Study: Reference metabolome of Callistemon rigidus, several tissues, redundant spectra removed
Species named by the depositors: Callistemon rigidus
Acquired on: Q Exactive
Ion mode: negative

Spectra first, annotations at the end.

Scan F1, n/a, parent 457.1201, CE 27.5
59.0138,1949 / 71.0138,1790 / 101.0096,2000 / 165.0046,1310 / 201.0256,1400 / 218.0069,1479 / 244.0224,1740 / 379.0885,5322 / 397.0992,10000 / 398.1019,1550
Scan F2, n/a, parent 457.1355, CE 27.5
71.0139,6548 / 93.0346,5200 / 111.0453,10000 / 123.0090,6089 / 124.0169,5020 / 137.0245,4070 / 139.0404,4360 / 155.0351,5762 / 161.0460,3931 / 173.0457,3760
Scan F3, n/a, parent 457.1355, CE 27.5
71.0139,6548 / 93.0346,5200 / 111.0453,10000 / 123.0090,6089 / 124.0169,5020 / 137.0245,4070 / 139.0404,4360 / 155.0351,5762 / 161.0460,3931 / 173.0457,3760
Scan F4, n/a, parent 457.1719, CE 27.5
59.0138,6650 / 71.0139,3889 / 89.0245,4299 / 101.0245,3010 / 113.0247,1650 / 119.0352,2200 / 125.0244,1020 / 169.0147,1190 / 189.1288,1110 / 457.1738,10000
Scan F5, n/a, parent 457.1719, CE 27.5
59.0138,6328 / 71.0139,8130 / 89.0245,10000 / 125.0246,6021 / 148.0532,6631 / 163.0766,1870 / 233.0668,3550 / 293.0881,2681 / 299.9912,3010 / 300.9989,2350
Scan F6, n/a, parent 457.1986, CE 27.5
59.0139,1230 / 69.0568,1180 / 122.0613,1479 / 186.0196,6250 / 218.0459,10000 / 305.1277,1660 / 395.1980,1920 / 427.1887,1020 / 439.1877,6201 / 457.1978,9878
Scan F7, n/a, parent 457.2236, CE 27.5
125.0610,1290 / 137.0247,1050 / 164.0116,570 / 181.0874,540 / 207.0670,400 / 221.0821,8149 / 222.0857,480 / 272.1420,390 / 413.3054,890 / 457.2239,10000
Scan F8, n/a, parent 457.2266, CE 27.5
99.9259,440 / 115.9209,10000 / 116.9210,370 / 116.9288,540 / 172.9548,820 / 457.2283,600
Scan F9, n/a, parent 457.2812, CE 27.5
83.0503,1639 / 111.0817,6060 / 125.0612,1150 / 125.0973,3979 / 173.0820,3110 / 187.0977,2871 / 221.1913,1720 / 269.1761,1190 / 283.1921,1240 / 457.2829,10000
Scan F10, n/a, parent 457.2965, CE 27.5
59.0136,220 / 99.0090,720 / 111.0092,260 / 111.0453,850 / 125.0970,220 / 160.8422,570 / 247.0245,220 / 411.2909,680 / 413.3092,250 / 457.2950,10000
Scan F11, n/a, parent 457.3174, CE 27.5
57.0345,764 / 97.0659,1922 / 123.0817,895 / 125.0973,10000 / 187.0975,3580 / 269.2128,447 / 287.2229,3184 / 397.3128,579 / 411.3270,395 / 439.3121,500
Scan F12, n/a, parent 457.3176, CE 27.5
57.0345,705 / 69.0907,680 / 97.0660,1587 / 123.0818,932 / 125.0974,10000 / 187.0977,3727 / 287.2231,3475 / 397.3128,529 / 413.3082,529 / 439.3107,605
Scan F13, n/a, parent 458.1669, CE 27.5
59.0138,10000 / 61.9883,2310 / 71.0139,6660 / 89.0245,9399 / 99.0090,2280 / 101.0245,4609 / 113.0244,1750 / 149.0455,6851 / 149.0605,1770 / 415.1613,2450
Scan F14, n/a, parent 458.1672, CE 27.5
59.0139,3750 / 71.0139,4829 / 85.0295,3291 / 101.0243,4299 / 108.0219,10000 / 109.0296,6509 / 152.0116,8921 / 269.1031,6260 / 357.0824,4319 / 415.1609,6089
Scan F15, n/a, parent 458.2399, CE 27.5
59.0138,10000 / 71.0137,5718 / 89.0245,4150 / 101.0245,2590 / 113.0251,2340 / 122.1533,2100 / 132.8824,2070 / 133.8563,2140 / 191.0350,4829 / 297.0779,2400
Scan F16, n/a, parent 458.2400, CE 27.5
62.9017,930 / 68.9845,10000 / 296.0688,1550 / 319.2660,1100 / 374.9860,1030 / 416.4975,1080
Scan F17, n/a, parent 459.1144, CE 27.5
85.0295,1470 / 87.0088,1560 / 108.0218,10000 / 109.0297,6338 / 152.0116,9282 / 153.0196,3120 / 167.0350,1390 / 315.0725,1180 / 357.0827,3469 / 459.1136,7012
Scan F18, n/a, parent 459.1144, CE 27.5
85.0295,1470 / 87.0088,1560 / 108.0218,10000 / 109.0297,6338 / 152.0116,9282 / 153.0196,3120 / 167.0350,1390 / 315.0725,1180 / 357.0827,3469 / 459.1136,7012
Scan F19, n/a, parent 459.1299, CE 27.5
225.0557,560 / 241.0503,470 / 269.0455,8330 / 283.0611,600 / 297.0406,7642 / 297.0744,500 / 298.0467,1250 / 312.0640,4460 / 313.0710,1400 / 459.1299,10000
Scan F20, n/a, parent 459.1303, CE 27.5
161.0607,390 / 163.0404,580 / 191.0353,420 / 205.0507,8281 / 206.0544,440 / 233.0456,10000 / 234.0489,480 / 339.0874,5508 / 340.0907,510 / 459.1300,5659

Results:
F1 (457.1201): Precursor ion composition C16H25O15-; no structure assigned.
Peak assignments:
  397.0992 C14H21O13- (C2H4O2 lost)
  379.0885 C14H19O12- (C2H6O3 lost)
  244.0224 C9H8O8-•
  218.0069 C7H6O8-•
  201.0256 C4H9O9-
  165.0046 C4H5O7-
  71.0138 C3H3O2-
  59.0138 C2H3O2-
F2 (457.1355): Composition C20H25O12-; not identified further.
Peak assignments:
  173.0457 C7H9O5-
  161.0460 C6H9O5-
  155.0351 C7H7O4-
  139.0404 C7H7O3-
  137.0245 C7H5O3-
  124.0169 C6H4O3-•
  111.0453 C6H7O2-
  93.0346 C6H5O-
  71.0139 C3H3O2-
F3 (457.1355): Composition C20H25O12-; not identified further.
Peak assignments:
  173.0457 C7H9O5-
  161.0460 C6H9O5-
  155.0351 C7H7O4-
  139.0404 C7H7O3-
  137.0245 C7H5O3-
  124.0169 C6H4O3-•
  111.0453 C6H7O2-
  93.0346 C6H5O-
  71.0139 C3H3O2-
F4 (457.1719): Likely formula C21H30O11 ([M-H]-, ion C21H29O11-).
Peak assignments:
  457.1738 C21H29O11- precursor
  189.1288 C13H17O-
  169.0147 C7H5O5-
  125.0244 C6H5O3-
  119.0352 C4H7O4-
  113.0247 C5H5O3-
  101.0245 C4H5O3-
  89.0245 C3H5O3-
  71.0139 C3H3O2-
  59.0138 C2H3O2-
F5 (457.1719): Likely formula C21H30O11 ([M-H]-, ion C21H29O11-). Class: Organooxygen compounds.
Peak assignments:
  293.0881 C11H17O9-
  233.0668 C9H13O7-
  163.0766 C10H11O2-
  148.0532 C9H8O2-•
  125.0246 C6H5O3-
  89.0245 C3H5O3-
  71.0139 C3H3O2-
  59.0138 C2H3O2-
Candidates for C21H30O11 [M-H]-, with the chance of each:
  0.46 2-Methoxy-4-allylphenyl 6-O-apio-furanosyl-glucopyranoside, C=CCc1ccc(OC2OC(COC3OCC(O)(CO)C3O)C(O)C(O)C2O)c(OC)c1
  0.05 Gein, C=CCc1ccc(OC2OC(COC3OCC(O)C(O)C3O)C(O)C(O)C2O)c(OC)c1
  0.49 not listed
F6 (457.1986): Likely formula C24H30N2O7 ([M-H]-, ion C24H29N2O7-). Estimated probability 0.95.
Peak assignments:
  457.1978 C24H29N2O7- precursor
  439.1877 C24H27N2O6- (H2O lost)
  427.1887 C23H27N2O6- (CH2O lost)
  395.1980 C23H27N2O4- (CH2O3 lost)
  305.1277 C16H19NO5-•
  218.0459 C11H8NO4-
  122.0613 C7H8NO-
  59.0139 C2H3O2-
F7 (457.2236): Likely formula C26H34O7 ([M-H]-, ion C26H33O7-). Estimated probability 0.98.
Peak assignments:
  457.2239 C26H33O7- precursor
  221.0821 C12H13O4-
  207.0670 C11H11O4-
  181.0874 C10H13O3-
  137.0247 C7H5O3-
  125.0610 C7H9O2-
F8 (457.2266): No annotation.
F9 (457.2812): Best formula C24H42O8 as [M-H]-; not identified further.
Peak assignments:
  457.2829 C24H41O8- precursor
  283.1921 C16H27O4-
  269.1761 C15H25O4-
  221.1913 C15H25O-
  187.0977 C9H15O4-
  173.0820 C8H13O4-
  125.0973 C8H13O-
  125.0612 C7H9O2-
  111.0817 C7H11O-
  83.0503 C5H7O-
F10 (457.2965): Composition C28H41O5-; not identified further. Estimated probability 1.00.
Peak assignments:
  457.2950 C28H41O5- precursor
  411.2909 C27H39O3- (CH2O2 lost)
  125.0970 C8H13O-
  111.0453 C6H7O2-
  111.0092 C5H3O3-
  99.0090 C4H3O3-
  59.0136 C2H3O2-
F11 (457.3174): Not annotated.
F12 (457.3176): No annotation.
F13 (458.1669): Ion formula probably C20H28NO11-.
Peak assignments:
  415.1613 C19H27O10- (HNCO lost)
  149.0605 C9H9O2-
  149.0455 C5H9O5-
  113.0244 C5H5O3-
  101.0245 C4H5O3-
  99.0090 C4H3O3-
  89.0245 C3H5O3-
  71.0139 C3H3O2-
  59.0138 C2H3O2-
F14 (458.1672): Ion formula probably C20H28NO11-. Estimated probability 0.60.
Peak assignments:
  415.1609 C19H27O10- (HNCO lost)
  357.0824 C15H17O10-
  269.1031 C13H17O6-
  152.0116 C7H4O4-•
  109.0296 C6H5O2-
  108.0219 C6H4O2-•
  101.0243 C4H5O3-
  85.0295 C4H5O2-
  71.0139 C3H3O2-
  59.0139 C2H3O2-
F15 (458.2399): Composition C22H36NO9-; not identified further.
Peak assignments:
  191.0350 C10H7O4-
  113.0251 C5H5O3-
  101.0245 C4H5O3-
  89.0245 C3H5O3-
  71.0137 C3H3O2-
  59.0138 C2H3O2-
F16 (458.2400): No confident match or formula.
F17 (459.1144): Likely formula C19H24O13 ([M-H]-, ion C19H23O13-).
Peak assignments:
  459.1136 C19H23O13- precursor
  357.0827 C15H17O10-
  315.0725 C13H15O9-
  167.0350 C8H7O4-
  153.0196 C7H5O4-
  152.0116 C7H4O4-•
  109.0297 C6H5O2-
  108.0218 C6H4O2-•
  87.0088 C3H3O3-
  85.0295 C4H5O2-
F18 (459.1144): Likely formula C19H24O13 ([M-H]-, ion C19H23O13-).
Peak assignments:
  459.1136 C19H23O13- precursor
  357.0827 C15H17O10-
  315.0725 C13H15O9-
  167.0350 C8H7O4-
  153.0196 C7H5O4-
  152.0116 C7H4O4-•
  109.0297 C6H5O2-
  108.0218 C6H4O2-•
  87.0088 C3H3O3-
  85.0295 C4H5O2-
F19 (459.1299): Likely formula C23H24O10 ([M-H]-, ion C23H23O10-). Class: Flavonoids.
Peak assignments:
  459.1299 C23H23O10- precursor
  312.0640 C17H12O6-•
  297.0406 C16H9O6-
  283.0611 C16H11O5-
  269.0455 C15H9O5-
  241.0503 C14H9O4-
  225.0557 C14H9O3-
F20 (459.1303): Likely formula C23H24O10 ([M-H]-, ion C23H23O10-). Estimated probability 0.98.
Peak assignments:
  459.1300 C23H23O10- precursor
  339.0874 C19H15O6-
  233.0456 C12H9O5-
  205.0507 C11H9O4-
  191.0353 C10H7O4-
  163.0404 C9H7O3-
